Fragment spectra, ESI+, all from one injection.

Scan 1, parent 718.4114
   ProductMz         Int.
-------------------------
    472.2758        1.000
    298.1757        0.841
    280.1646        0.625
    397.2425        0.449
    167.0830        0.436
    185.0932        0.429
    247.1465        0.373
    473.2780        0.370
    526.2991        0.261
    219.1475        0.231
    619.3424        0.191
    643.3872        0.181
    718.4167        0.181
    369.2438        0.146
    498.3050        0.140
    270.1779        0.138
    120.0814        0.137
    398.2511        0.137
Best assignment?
Likely formula C35H55N7O9 ([M+H]+, ion C35H56N7O9+). Likely class: Polypeptides. Confidence 0.93. Elutes at 3.6 min.
Candidates for C35H55N7O9 [M+H]+, with the chance of each: CC(C)CC(NC(=O)C(CO)NC(=O)C1CCCN1C(=O)C(Cc1ccccc1)NC(=O)C(N)C(C)C)C(=O)NC(C(=O)NCC(=O)O)C(C)C (in silico) (0.14); other (0.86)

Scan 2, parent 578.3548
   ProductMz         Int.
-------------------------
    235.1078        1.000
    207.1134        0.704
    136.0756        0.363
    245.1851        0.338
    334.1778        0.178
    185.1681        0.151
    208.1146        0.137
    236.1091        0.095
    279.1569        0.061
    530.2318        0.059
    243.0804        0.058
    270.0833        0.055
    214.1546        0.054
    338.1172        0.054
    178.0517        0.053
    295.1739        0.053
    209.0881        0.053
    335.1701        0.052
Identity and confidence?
Likely formula C29H47N5O7 ([M+H]+, ion C29H48N5O7+). Confidence 0.92. Elutes at 3.8 min.

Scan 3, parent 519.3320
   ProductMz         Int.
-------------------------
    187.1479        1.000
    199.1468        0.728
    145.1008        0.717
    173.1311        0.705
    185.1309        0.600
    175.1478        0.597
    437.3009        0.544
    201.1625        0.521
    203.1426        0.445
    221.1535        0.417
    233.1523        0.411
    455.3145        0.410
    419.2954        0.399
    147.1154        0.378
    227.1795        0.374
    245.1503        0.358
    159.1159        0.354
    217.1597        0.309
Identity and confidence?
Peaks explained: 199.1468 C15H19+, 187.1479 C14H19+, 145.1008 C11H13+. Likely formula C30H46O7 ([M+H]+, ion C30H47O7+). Likely class: Prenol lipids. Confidence 0.96. Elutes at 4.6 min.

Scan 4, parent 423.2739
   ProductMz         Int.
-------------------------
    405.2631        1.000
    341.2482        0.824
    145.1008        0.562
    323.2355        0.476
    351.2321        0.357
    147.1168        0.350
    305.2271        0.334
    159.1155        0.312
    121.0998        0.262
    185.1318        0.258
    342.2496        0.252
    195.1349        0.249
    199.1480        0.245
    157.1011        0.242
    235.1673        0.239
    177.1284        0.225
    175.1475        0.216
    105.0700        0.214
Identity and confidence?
Main product ions: 405.2631 C24H37O5+, 341.2482 C23H33O2+, 145.1008 C11H13+. Level 3: related to the [M+H]+ ion of 12-Ketolithocholic acid, CC(CCC(=O)O)C1CCC2C3CCC4CC(O)CCC4(C)C3CC(=O)C12C, with +O2 (+31.9898 Da). Formula C24H38O6, [M+H]+. The scaffold is a hypothesis. Elutes at 5.1 min.

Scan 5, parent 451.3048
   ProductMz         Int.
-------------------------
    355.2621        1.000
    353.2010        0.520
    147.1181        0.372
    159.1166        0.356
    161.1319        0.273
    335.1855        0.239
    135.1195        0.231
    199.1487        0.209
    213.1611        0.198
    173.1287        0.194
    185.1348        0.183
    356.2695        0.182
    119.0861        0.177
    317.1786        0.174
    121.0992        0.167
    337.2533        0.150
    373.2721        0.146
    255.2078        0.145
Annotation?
Likely formula C26H42O6 ([M+H]+, ion C26H43O6+). Likely class: Steroids and steroid derivatives. Confidence 0.95. Elutes at 5.3 min.
Candidates for C26H42O6 [M+H]+, with the chance of each: CC(=O)OC1CCC2(C)C(C1)C(O)C(O)C1C3CCC(C(C)CCC(=O)O)C3(C)CCC12 (in silico) (0.07); CC(=O)OC1(O)CCC2(C)C(CC(O)C3C2CCC2(C)C(C(C)CCC(=O)O)CCC32)C1 (0.05); other (0.88)

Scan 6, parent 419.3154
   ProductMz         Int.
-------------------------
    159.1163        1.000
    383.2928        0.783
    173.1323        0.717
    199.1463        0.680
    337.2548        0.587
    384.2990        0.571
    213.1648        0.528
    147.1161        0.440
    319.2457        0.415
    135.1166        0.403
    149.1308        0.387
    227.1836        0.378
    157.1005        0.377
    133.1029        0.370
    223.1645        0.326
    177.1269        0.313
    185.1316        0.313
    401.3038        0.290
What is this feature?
Main product ions: 383.2928 C26H39O2+, 213.1648 C16H21+, 199.1463 C15H19+, 173.1323 C13H17+, 159.1163 C12H15+, 147.1161 C11H15+. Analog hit: Muricholic acid | CC(CCC(=O)O)C1CCC2C3C(O)C(O)C4CC(O)CCC4(C)C3CCC12C | [M+H-H2O]+ | delta +28.0313 | +C2H4. That gives C26H43O4+. Treat the relationship as a lead only. Elutes at 6.1 min.

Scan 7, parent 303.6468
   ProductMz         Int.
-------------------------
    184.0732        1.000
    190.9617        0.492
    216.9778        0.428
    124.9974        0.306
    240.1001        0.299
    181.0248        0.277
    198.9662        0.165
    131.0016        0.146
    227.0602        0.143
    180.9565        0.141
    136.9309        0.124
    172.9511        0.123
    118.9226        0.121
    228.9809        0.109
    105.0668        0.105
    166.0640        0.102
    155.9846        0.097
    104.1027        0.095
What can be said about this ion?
Unassigned. Elutes at 6.3 min.

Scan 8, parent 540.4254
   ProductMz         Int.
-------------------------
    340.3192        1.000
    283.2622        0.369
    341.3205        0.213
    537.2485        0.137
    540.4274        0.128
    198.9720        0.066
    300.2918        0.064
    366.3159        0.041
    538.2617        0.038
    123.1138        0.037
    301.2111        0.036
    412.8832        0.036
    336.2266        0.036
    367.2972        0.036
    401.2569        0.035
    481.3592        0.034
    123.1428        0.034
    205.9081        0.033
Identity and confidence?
Peaks explained: 340.3192 C21H42NO2+, 283.2622 C18H35O2+. The ion is C31H58NO6+. Confidence 0.93. Elutes at 7.1 min.

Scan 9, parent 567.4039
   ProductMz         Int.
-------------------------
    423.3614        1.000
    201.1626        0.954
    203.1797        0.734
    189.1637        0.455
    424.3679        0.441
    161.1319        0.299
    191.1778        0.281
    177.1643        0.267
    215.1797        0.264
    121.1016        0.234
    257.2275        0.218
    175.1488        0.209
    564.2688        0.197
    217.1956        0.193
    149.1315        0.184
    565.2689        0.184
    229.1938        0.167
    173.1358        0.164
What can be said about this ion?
The ion is C36H55O5+. Likely class: Prenol lipids. Confidence 1.00. Elutes at 7.8 min.

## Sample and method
Source: Mus musculus
Instrument: impact
Method: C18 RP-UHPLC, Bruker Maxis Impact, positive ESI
Extract: methanol-water (1:1)
Material: caecum tissue
Health: healthy
Data set: SEED Grants - Intestinal FXR agonism protects against colon cancer via secondary metabolites communication
Keywords: SEED Grants, Mouse, GNPS, Metabolomics
